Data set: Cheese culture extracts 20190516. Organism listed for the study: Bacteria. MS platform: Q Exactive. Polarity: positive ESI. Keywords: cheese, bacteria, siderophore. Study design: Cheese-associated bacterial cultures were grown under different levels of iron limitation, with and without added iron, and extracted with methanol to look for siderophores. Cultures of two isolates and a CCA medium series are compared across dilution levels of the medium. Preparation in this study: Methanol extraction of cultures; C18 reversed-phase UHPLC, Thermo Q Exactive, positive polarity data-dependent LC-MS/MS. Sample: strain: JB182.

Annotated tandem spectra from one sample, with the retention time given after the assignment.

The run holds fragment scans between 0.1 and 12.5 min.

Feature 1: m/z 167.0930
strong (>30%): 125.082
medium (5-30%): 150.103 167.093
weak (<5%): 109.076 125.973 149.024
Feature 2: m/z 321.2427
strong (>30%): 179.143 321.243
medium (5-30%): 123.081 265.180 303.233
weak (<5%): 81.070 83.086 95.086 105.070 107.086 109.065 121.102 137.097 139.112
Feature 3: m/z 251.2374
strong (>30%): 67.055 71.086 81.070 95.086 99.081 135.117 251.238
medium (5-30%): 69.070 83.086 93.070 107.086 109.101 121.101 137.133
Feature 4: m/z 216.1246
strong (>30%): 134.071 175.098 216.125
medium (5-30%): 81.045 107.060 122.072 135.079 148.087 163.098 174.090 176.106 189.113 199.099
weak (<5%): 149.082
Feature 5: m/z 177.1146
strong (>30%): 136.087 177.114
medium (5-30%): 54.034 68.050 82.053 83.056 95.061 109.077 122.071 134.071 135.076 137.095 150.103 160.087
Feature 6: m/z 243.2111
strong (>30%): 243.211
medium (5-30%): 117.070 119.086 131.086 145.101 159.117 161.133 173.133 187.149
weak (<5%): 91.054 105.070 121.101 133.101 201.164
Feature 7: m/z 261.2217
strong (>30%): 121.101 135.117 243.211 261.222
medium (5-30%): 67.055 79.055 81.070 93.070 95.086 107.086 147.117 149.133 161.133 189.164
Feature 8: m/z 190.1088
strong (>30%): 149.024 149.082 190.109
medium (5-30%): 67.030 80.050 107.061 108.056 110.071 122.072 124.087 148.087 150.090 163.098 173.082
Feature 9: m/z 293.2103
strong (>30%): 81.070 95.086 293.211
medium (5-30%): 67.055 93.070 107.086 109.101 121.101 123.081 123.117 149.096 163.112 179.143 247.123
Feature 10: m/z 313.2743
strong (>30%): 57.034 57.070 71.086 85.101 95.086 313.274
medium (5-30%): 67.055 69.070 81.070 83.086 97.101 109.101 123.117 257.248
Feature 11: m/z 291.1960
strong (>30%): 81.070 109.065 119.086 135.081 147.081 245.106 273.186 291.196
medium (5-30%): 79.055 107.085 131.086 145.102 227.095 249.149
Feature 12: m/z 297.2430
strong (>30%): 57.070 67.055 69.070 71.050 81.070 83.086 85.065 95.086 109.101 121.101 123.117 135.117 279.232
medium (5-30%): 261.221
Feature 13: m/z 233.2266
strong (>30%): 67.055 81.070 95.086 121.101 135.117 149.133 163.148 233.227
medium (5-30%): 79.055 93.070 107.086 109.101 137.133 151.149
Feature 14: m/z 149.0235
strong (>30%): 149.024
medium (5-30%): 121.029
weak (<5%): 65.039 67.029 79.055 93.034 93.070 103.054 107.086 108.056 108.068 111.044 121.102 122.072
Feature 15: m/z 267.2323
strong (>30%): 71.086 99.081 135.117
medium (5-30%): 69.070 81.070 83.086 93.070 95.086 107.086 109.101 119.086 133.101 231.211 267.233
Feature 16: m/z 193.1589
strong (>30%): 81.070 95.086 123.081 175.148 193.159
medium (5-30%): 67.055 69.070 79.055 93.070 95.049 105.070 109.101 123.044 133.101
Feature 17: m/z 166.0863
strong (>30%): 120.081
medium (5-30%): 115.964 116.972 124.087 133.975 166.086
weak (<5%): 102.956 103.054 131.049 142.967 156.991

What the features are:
1 (167.0930): Ion C7H11N4O+, likely [M+H]+ of C7H10N4O; structure open. tR 11.6 min.
Candidates for C7H10N4O [M+H]+, with the chance of each: CC(=O)Nc1nc(C)nc(C)n1 (in silico) (0.06) | CC(=O)Nc1nnc(C)c(C)n1 (in silico) (0.05) | N-[6-(methylamino)pyrimidin-4-yl]acetamide, CNc1cc(NC(C)=O)ncn1 (0.04) | other (0.85)
Assigned peaks: 125.082 C5H9N4+ loss of C2H2O | 167.093 C7H11N4O+ precursor
2 (321.2427): The ion is C20H33O3+. tR 9.2 min.
Assigned peaks: 81.070 C6H9+ | 83.086 C6H11+ | 95.086 C7H11+ | 105.070 C8H9+ | 107.086 C8H11+ | 109.065 C7H9O+ | 121.102 C9H13+ | 123.081 C8H11O+ loss of C12H22O2 | 137.097 C9H13O+ loss of C11H20O2 | 139.112 C9H15O+ loss of C11H18O2 | 179.143 C12H19O+ loss of C8H14O2 | 265.180 C16H25O3+ loss of C4H8 | 303.233 C20H31O2+ loss of H2O | 321.243 C20H33O3+ precursor
3 (251.2374): The ion is C17H31O+. tR 6.7 min.
Assigned peaks: 67.055 C5H7+ loss of C12H24O | 69.070 C5H9+ loss of C12H22O | 71.086 C5H11+ loss of C12H20O | 81.070 C6H9+ loss of C11H22O | 83.086 C6H11+ loss of C11H20O | 93.070 C7H9+ loss of C10H22O | 95.086 C7H11+ loss of C10H20O | 99.081 C6H11O+ loss of C11H20 | 107.086 C8H11+ loss of C9H20O | 109.101 C8H13+ loss of C9H18O | 121.101 C9H13+ loss of C8H18O | 135.117 C10H15+ loss of C7H16O | 137.133 C10H17+ loss of C7H14O | 251.238 C17H31O+ precursor
4 (216.1246): The ion is C11H14N5+. tR 9.8 min.
Assigned peaks: 81.045 C4H5N2+ loss of C7H9N3 | 107.060 C6H7N2+ loss of C5H7N3 | 122.072 C6H8N3+ loss of C5H6N2 | 134.071 C7H8N3+ loss of C4H6N2 | 135.079 C7H9N3+• | 148.087 C8H10N3+ loss of C3H4N2 | 149.082 C7H9N4+ loss of C4H5N | 163.098 C8H11N4+ loss of C3H3N | 174.090 C9H10N4+• | 175.098 C9H11N4+ loss of C2H3N | 176.106 C9H12N4+• | 189.113 C10H13N4+ loss of HCN | 199.099 C11H11N4+ loss of NH3 | 216.125 C11H14N5+ precursor
5 (177.1146): The ion is C9H13N4+. tR 10.9 min.
Assigned peaks: 54.034 C3H4N+ loss of C6H9N3 | 68.050 C4H6N+ loss of C5H7N3 | 95.061 C5H7N2+ loss of C4H6N2 | 109.077 C6H9N2+ loss of C3H4N2 | 122.071 C6H8N3+ loss of C3H5N | 134.071 C7H8N3+ loss of C2H5N | 136.087 C7H10N3+ loss of C2H3N | 137.095 C7H11N3+• | 150.103 C8H12N3+ loss of HCN | 160.087 C9H10N3+ loss of NH3 | 177.114 C9H13N4+ precursor
6 (243.2111): The ion is C18H27+. tR 6.7 min.
Candidates for C18H28O [M+H-H2O]+, with the chance of each: CCC=CCC=CCC=CC=CC(O)CC=CCC (in silico) (0.04) | CCC=CCC=CC=CC(O)CC=CCC=CCC (in silico) (0.03) | CCC=CCC=CCC=CCC=CC=CC(O)CC (in silico) (0.03) | other (0.90)
Assigned peaks: 91.054 C7H7+ loss of C11H20 | 105.070 C8H9+ loss of C10H18 | 117.070 C9H9+ loss of C9H18 | 119.086 C9H11+ loss of C9H16 | 121.101 C9H13+ loss of C9H14 | 131.086 C10H11+ loss of C8H16 | 133.101 C10H13+ loss of C8H14 | 145.101 C11H13+ loss of C7H14 | 159.117 C12H15+ loss of C6H12 | 161.133 C12H17+ loss of C6H10 | 173.133 C13H17+ loss of C5H10 | 187.149 C14H19+ loss of C4H8 | 201.164 C15H21+ loss of C3H6 | 243.211 C18H27+ precursor
7 (261.2217): The ion is C18H29O+. tR 6.6 min.
Assigned peaks: 67.055 C5H7+ loss of C13H22O | 79.055 C6H7+ loss of C12H22O | 81.070 C6H9+ loss of C12H20O | 93.070 C7H9+ loss of C11H20O | 95.086 C7H11+ loss of C11H18O | 107.086 C8H11+ loss of C10H18O | 121.101 C9H13+ loss of C9H16O | 135.117 C10H15+ loss of C8H14O | 147.117 C11H15+ loss of C7H14O | 149.133 C11H17+ loss of C7H12O | 161.133 C12H17+ loss of C6H12O | 189.164 C14H21+ loss of C4H8O | 243.211 C18H27+ loss of H2O | 261.222 C18H29O+ precursor
8 (190.1088): The ion is C9H12N5+. tR 9.5 min.
Assigned peaks: 67.030 C3H3N2+ loss of C6H9N3 | 80.050 C5H6N+ loss of C4H6N4 | 107.061 C6H7N2+ loss of C3H5N3 | 108.056 C5H6N3+ loss of C4H6N2 | 110.071 C5H8N3+ loss of C4H4N2 | 122.072 C6H8N3+ loss of C3H4N2 | 124.087 C6H10N3+ loss of C3H2N2 | 148.087 C8H10N3+ loss of CH2N2 | 149.082 C7H9N4+ loss of C2H3N | 150.090 C7H10N4+• | 163.098 C8H11N4+ loss of HCN | 173.082 C9H9N4+ loss of NH3 | 190.109 C9H12N5+ precursor
9 (293.2103): The ion is C18H29O3+. tR 6.7 min.
Assigned peaks: 67.055 C5H7+ | 81.070 C6H9+ | 93.070 C7H9+ | 95.086 C7H11+ loss of C11H18O3 | 107.086 C8H11+ loss of C10H18O3 | 109.101 C8H13+ loss of C10H16O3 | 121.101 C9H13+ loss of C9H16O3 | 123.081 C8H11O+ loss of C10H18O2 | 123.117 C9H15+ loss of C9H14O3 | 149.096 C10H13O+ loss of C8H16O2 | 163.112 C11H15O+ loss of C7H14O2 | 179.143 C12H19O+ loss of C6H10O2 | 293.211 C18H29O3+ precursor
10 (313.2743): The ion is C19H37O3+. Likely class: Glycerolipids. tR 7.7 min.
Assigned peaks: 57.034 C3H5O+ | 57.070 C4H9+ | 67.055 C5H7+ | 69.070 C5H9+ | 71.086 C5H11+ | 81.070 C6H9+ | 83.086 C6H11+ | 85.101 C6H13+ | 95.086 C7H11+ | 97.101 C7H13+ | 109.101 C8H13+ | 123.117 C9H15+ loss of C10H22O3 | 257.248 C16H33O2+ loss of C3H4O | 313.274 C19H37O3+ precursor
11 (291.1960): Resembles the [M+H]+ spectrum of FA 18:4;O (m/z 293.2111); the precursor differs by -H2. So [M+H]+ of C18H26O3. Likely change: two fewer hydrogens (one more ring or double bond). Treat the relationship as a lead only. tR 7.0 min.
Assigned peaks: 79.055 C6H7+ | 81.070 C6H9+ | 107.085 C8H11+ loss of C10H16O3 | 109.065 C7H9O+ loss of C11H18O2 | 119.086 C9H11+ loss of C9H16O3 | 131.086 C10H11+ loss of C8H16O3 | 135.081 C9H11O+ loss of C9H16O2 | 145.102 C11H13+ loss of C7H14O3 | 147.081 C10H11O+ loss of C8H16O2 | 273.186 C18H25O2+ loss of H2O | 291.196 C18H27O3+ precursor
12 (297.2430): The ion is C18H33O3+. tR 6.6 min.
Assigned peaks: 57.070 C4H9+ | 67.055 C5H7+ | 69.070 C5H9+ | 71.050 C4H7O+ | 81.070 C6H9+ | 83.086 C6H11+ | 85.065 C5H9O+ | 95.086 C7H11+ | 109.101 C8H13+ loss of C10H20O3 | 121.101 C9H13+ loss of C9H20O3 | 123.117 C9H15+ loss of C9H18O3 | 135.117 C10H15+ loss of C8H18O3 | 261.221 C18H29O+ loss of 2 H2O | 279.232 C18H31O2+ loss of H2O
13 (233.2266): The ion is C17H29+. tR 6.7 min.
Assigned peaks: 67.055 C5H7+ loss of C12H22 | 79.055 C6H7+ loss of C11H22 | 81.070 C6H9+ loss of C11H20 | 93.070 C7H9+ loss of C10H20 | 95.086 C7H11+ loss of C10H18 | 107.086 C8H11+ loss of C9H18 | 109.101 C8H13+ loss of C9H16 | 121.101 C9H13+ loss of C8H16 | 135.117 C10H15+ loss of C7H14 | 137.133 C10H17+ loss of C7H12 | 149.133 C11H17+ loss of C6H12 | 151.149 C11H19+ loss of C6H10 | 163.148 C12H19+ loss of C5H10 | 233.227 C17H29+ precursor
14 (149.0235): The ion is C8H5O3+. tR 8.5 min.
Assigned peaks: 65.039 C5H5+ loss of C3O3 | 93.034 C6H5O+ loss of C2O2 | 121.029 C7H5O2+ loss of CO | 149.024 C8H5O3+ precursor
15 (267.2323): The ion is C17H31O2+. tR 6.8 min.
Assigned peaks: 69.070 C5H9+ loss of C12H22O2 | 71.086 C5H11+ loss of C12H20O2 | 81.070 C6H9+ loss of C11H22O2 | 83.086 C6H11+ loss of C11H20O2 | 93.070 C7H9+ loss of C10H22O2 | 95.086 C7H11+ loss of C10H20O2 | 99.081 C6H11O+ loss of C11H20O | 107.086 C8H11+ loss of C9H20O2 | 109.101 C8H13+ loss of C9H18O2 | 119.086 C9H11+ loss of C8H20O2 | 133.101 C10H13+ loss of C7H18O2 | 135.117 C10H15+ loss of C7H16O2 | 231.211 C17H27+ loss of 2 H2O | 267.233 C17H31O2+ precursor
16 (193.1589): The ion is C13H21O+. tR 6.6 min.
Assigned peaks: 67.055 C5H7+ loss of C8H14O | 69.070 C5H9+ loss of C8H12O | 79.055 C6H7+ loss of C7H14O | 81.070 C6H9+ loss of C7H12O | 93.070 C7H9+ loss of C6H12O | 95.049 C6H7O+ loss of C7H14 | 95.086 C7H11+ loss of C6H10O | 105.070 C8H9+ loss of C5H12O | 109.101 C8H13+ loss of C5H8O | 123.081 C8H11O+ loss of C5H10 | 133.101 C10H13+ loss of C3H8O | 175.148 C13H19+ loss of H2O | 193.159 C13H21O+ precursor
17 (166.0863): The ion is C9H12NO2+. tR 8.3 min.
Candidates for C9H11NO2 [M+H]+, with the chance of each: Phenylalanine, NC(Cc1ccccc1)C(=O)O (0.17) | 3-(hydroxymethyl)-6,7-dihydro-5H-indolizin-8-one, O=C1CCCn2c(CO)ccc21 (0.03) | other (0.80)
Assigned peaks: 120.081 C8H10N+ loss of CH2O2 | 166.086 C9H12NO2+ precursor
